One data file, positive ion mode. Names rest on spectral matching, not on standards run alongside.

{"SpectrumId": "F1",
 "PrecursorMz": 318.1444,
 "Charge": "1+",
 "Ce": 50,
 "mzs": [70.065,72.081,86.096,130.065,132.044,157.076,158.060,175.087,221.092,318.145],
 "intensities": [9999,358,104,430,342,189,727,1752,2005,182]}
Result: Composition C16H20N3O4+; not identified further. (p = 0.99). RT 6.9 min.
Peak assignments: 70.065 C4H8N+ | 130.065 C9H8N+ | 158.060 C10H8NO+ | 175.087 C10H11N2O+ | 221.092 C11H13N2O3+ loss of C5H7NO | 318.145 precursor

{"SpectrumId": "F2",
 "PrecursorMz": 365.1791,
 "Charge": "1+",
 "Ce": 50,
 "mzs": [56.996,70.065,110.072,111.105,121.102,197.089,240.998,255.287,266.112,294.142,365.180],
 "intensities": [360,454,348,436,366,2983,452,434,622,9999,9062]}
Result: C15H26N4NaO5+; most likely C15H26N4O5 as [M+Na]+. No structure assigned. (p = 0.96). RT 6.9 min.
Candidates for C15H26N4O5 [M+Na]+, with the chance of each: 22% CC(NC(=O)C1CCCN1C(=O)CNC(=O)C(N)C(C)C)C(=O)O (in silico) | 78% not listed
Peak assignments: 70.065 C4H8N+ | 197.089 C7H14N2NaO3+ | 294.142 C12H21N3NaO4+ loss of C3H5NO | 365.180 precursor

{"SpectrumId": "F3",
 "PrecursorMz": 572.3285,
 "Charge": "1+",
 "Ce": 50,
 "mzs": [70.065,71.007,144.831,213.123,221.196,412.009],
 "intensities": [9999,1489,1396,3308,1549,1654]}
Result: Unknown. RT 6.9 min.

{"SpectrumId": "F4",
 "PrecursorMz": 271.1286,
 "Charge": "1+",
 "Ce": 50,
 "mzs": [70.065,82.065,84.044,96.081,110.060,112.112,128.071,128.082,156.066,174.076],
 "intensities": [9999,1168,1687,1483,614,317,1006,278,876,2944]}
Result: C12H19N2O5+; most likely C12H18N2O5 as [M+H]+. No structure assigned. (p = 0.78). RT 7.0 min.
Peak assignments: 70.065 C4H8N+ | 82.065 C5H8N+ | 84.044 C4H6NO+ | 96.081 C6H10N+ | 110.060 C6H8NO+ | 128.071 C6H10NO2+ | 156.066 C7H10NO3+ | 174.076 C7H12NO4+ loss of C5H7NO

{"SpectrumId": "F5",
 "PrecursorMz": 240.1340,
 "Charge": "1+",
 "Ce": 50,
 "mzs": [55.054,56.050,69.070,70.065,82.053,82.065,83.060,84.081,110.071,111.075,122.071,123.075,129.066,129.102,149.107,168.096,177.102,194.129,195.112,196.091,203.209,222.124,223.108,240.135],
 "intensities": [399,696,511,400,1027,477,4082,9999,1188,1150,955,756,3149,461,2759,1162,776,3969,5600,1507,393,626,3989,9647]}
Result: Composition C11H18N3O3+; not identified further. (p = 0.99). RT 7.0 min.
Peak assignments: 56.050 C3H6N+ | 69.070 C5H9+ | 82.065 C5H8N+ | 83.060 C4H7N2+ | 84.081 C5H10N+ | 110.071 C5H8N3+ | 122.071 C6H8N3+ | 129.066 C5H9N2O2+ | 129.102 C6H13N2O+ | 149.107 C9H13N2+ loss of C2H5NO3 | 177.102 C10H13N2O+ loss of CH5NO2 | 194.129 C10H16N3O+ loss of CH2O2 | 195.112 C10H15N2O2+ loss of CH3NO | 222.124 C11H16N3O2+ loss of H2O | 223.108 C11H15N2O3+ loss of NH3 | 240.135 precursor

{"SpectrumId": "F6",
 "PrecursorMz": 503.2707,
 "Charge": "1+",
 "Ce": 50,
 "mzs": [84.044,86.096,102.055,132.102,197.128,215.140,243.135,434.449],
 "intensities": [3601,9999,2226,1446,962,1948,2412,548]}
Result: C22H39N4O9+; most likely C22H38N4O9 as [M+H]+. No structure assigned. (p = 0.99). RT 7.0 min.
Peak assignments: 84.044 C4H6NO+ | 86.096 C5H12N+ | 102.055 C4H8NO2+ | 132.102 C6H14NO2+ | 197.128 C10H17N2O2+ | 215.140 C10H19N2O3+ | 243.135 C11H19N2O4+

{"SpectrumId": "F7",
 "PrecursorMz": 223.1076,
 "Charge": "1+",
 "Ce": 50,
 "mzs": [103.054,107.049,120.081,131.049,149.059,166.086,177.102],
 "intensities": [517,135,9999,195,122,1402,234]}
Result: Neutral formula C11H14N2O3 ([M+H]+); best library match Glycyl-L-phenylalanine, SMILES NCC(=O)NC(Cc1ccccc1)C(=O)O. Isomers are not excluded. Co-elutes with F5, which gives this ion as a fragment: possibly formed in the source. RT 7.0 min.
Peak assignments: 103.054 C8H7+ | 120.081 C8H10N+ phenylalanine immonium | 131.049 C9H7O+ loss of C2H8N2O2 | 149.059 C9H9O2+ (piece *C(Cc1ccccc1)C(=O)O) | 166.086 C9H12NO2+ (piece *NC(Cc1ccccc1)C(=O)O) | 177.102 C10H13N2O+ loss of CH2O2

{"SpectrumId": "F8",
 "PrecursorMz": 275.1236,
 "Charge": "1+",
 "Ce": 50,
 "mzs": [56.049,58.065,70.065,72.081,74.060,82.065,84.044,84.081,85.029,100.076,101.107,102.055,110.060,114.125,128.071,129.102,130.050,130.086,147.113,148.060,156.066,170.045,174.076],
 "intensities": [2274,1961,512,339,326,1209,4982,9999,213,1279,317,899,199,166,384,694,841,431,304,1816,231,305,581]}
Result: C11H19N2O6+; most likely C11H18N2O6 as [M+H]+. No structure assigned. (p = 0.97). RT 7.0 min.
Peak assignments: 56.049 C3H6N+ | 58.065 C3H8N+ | 70.065 C4H8N+ | 82.065 C5H8N+ | 84.044 C4H6NO+ | 84.081 C5H10N+ | 100.076 C5H10NO+ | 102.055 C4H8NO2+ | 129.102 C6H13N2O+ | 130.050 C5H8NO3+ | 130.086 C6H12NO2+ | 148.060 C5H10NO4+ | 174.076 C7H12NO4+

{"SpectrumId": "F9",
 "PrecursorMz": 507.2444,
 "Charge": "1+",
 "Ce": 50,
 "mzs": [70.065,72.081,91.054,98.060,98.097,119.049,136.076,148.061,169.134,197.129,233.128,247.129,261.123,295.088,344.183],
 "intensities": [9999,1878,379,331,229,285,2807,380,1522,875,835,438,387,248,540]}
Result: C24H35N4O8+; most likely C24H34N4O8 as [M+H]+. No structure assigned. (p = 1.00). RT 7.0 min.
Candidates for C24H34N4O8 [M+H]+, with the chance of each: 21% CC(C)C(NC(=O)C1CCCN1C(=O)C(N)Cc1ccc(O)cc1)C(=O)NC(CCC(=O)O)C(=O)O (in silico) | 79% not listed
Peak assignments: 70.065 C4H8N+ | 72.081 C4H10N+ | 136.076 C8H10NO+ | 169.134 C9H17N2O+ | 197.129 C10H17N2O2+ | 233.128 C13H17N2O2+ | 247.129 C10H19N2O5+

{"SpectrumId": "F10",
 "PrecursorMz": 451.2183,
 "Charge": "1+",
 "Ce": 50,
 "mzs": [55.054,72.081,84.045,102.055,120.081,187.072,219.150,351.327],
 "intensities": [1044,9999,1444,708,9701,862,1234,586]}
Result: C21H31N4O7+; most likely C21H30N4O7 as [M+H]+. No structure assigned. (p = 1.00). RT 7.0 min.
Peak assignments: 55.054 C4H7+ | 72.081 C4H10N+ | 84.045 C4H6NO+ | 102.055 C4H8NO2+ | 120.081 C8H10N+ | 187.072 C7H11N2O4+ | 219.150 C13H19N2O+

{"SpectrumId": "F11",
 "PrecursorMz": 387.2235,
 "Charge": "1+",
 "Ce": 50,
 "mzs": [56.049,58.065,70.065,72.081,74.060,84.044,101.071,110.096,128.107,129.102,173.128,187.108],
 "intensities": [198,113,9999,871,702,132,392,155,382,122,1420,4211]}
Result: C17H31N4O6+; most likely C17H30N4O6 as [M+H]+. No structure assigned. (p = 1.00). RT 7.0 min.
Candidates for C17H30N4O6 [M+H]+, with the chance of each: 18% CC(NC(=O)C1CCCN1C(=O)C(NC(=O)C(N)C(C)O)C(C)C)C(=O)O (in silico) | 6% CC(C)C(NC(=O)C(N)C(C)O)C(=O)N1CCCC1C(=O)N(C)CC(=O)O | 76% not listed
Peak assignments: 70.065 C4H8N+ | 72.081 C4H10N+ | 74.060 C3H8NO+ | 173.128 C8H17N2O2+ | 187.108 C8H15N2O3+

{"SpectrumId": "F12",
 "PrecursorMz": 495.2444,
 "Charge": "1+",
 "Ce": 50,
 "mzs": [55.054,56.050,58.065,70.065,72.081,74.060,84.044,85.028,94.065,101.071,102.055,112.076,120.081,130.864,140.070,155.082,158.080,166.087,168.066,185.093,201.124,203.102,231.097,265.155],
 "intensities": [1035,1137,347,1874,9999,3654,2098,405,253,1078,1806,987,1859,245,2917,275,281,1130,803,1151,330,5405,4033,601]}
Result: Composition C23H35N4O8+; not identified further. Class: Carboxylic acids and derivatives. (p = 1.00). RT 7.0 min.
Peak assignments: 55.054 C4H7+ | 56.050 C3H6N+ | 70.065 C4H8N+ | 72.081 C4H10N+ | 74.060 C3H8NO+ | 84.044 C4H6NO+ | 85.028 C4H5O2+ | 101.071 C4H9N2O+ | 102.055 C4H8NO2+ | 112.076 C6H10NO+ | 120.081 C8H10N+ | 140.070 C7H10NO2+ | 166.087 C9H12NO2+ | 168.066 C8H10NO3+ | 185.093 C8H13N2O3+ | 203.102 C8H15N2O4+ | 231.097 C9H15N2O5+ | 265.155 C14H21N2O3+

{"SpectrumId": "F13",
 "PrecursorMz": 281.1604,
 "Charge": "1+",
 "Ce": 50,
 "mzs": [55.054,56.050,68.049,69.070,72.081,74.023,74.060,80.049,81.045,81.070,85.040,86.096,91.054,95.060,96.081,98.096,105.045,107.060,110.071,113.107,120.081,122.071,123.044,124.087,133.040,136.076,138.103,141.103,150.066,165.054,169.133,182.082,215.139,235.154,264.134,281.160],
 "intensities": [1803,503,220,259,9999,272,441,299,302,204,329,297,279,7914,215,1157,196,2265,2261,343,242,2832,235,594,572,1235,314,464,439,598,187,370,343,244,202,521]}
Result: Composition C13H21N4O3+; not identified further. Another ion of the same compound would help confirm this. (p = 0.96). RT 7.1 min.
Peak assignments: 55.054 C4H7+ | 56.050 C3H6N+ | 72.081 C4H10N+ | 74.060 C3H8NO+ | 95.060 C5H7N2+ | 98.096 C6H12N+ | 107.060 C6H7N2+ | 110.071 C5H8N3+ | 122.071 C6H8N3+ | 124.087 C6H10N3+ | 133.040 C7H5N2O+ | 136.076 C8H10NO+ | 141.103 C7H13N2O+ | 150.066 C7H8N3O+ | 165.054 C9H9O3+ | 281.160 precursor

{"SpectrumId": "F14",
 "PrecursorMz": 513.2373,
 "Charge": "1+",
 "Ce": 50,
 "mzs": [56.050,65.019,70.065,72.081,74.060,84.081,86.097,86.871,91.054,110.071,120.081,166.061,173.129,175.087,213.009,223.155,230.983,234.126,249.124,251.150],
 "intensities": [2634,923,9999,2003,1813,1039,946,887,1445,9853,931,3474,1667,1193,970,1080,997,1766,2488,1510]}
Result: Composition C23H37N4O7S+; not identified further. (p = 0.95). RT 7.1 min.
Peak assignments: 56.050 C3H6N+ | 70.065 C4H8N+ | 72.081 C4H10N+ | 74.060 C3H8NO+ | 84.081 C5H10N+ | 86.097 C5H12N+ | 91.054 C7H7+ | 110.071 C5H8N3+ | 120.081 C8H10N+ | 166.061 C7H8N3O2+ | 173.129 C8H17N2O2+ | 175.087 C10H11N2O+ | 223.155 C11H19N4O+ | 234.126 C14H18O3+• | 249.124 C13H17N2O3+ | 251.150 C12H19N4O2+

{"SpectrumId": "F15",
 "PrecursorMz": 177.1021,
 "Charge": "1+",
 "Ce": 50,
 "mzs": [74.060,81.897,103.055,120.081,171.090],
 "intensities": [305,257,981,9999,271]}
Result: Composition C10H13N2O+; not identified further. May be an in-source fragment. (p = 0.99). RT 7.1 min.
Peak assignments: 103.055 C8H7+ loss of C2H6N2O | 120.081 C8H10N+ loss of C2H3NO

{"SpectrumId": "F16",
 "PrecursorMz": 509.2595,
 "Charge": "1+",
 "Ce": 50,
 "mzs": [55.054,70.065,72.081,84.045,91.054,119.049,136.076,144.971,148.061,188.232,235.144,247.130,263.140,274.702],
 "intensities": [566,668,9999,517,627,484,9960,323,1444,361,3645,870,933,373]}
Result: Composition C24H37N4O8+; not identified further. Class: Polypeptides. (p = 1.00). RT 7.1 min.
Peak assignments: 55.054 C4H7+ | 70.065 C4H8N+ | 72.081 C4H10N+ | 84.045 C4H6NO+ | 91.054 C7H7+ | 119.049 C8H7O+ | 136.076 C8H10NO+ | 148.061 C5H10NO4+ | 235.144 C13H19N2O2+

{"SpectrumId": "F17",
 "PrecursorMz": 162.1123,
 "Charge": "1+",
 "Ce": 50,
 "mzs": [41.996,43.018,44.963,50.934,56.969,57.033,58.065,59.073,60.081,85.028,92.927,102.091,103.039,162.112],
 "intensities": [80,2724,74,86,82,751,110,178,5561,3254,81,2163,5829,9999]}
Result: Composition C7H16NO3+; not identified further. (p = 1.00). RT 7.1 min.
Peak assignments: 43.018 C2H3O+ | 57.033 C3H5O+ | 60.081 C3H10N+ | 85.028 C4H5O2+ loss of C3H11NO | 102.091 C5H12NO+ loss of C2H4O2 | 103.039 C4H7O3+ loss of C3H9N | 162.112 precursor

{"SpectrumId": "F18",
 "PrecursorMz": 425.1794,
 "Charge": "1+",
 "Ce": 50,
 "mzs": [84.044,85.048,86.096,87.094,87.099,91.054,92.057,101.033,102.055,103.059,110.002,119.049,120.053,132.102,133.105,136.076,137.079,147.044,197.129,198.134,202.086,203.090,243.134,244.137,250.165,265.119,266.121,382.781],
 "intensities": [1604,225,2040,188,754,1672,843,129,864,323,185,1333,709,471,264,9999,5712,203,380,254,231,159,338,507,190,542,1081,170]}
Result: C17H30KN4O6+; most likely C17H30N4O6 as [M+K]+. No structure assigned. Another ion of the same compound would help confirm this. (p = 0.90). RT 7.1 min.
Peak assignments: 84.044 C4H6NO+ | 86.096 C5H12N+ | 91.054 C7H7+ | 102.055 C4H8NO2+ | 119.049 C8H7O+ | 132.102 C6H14NO2+ | 136.076 C8H10NO+

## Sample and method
Sample origin: Escherichia coli
Mass spectrometer: Thermo Orbitrap Exploris 240
Time: 2 h
Dose: 4x MIC
Strain: clinical isolate
Material: culture supernatant
Title: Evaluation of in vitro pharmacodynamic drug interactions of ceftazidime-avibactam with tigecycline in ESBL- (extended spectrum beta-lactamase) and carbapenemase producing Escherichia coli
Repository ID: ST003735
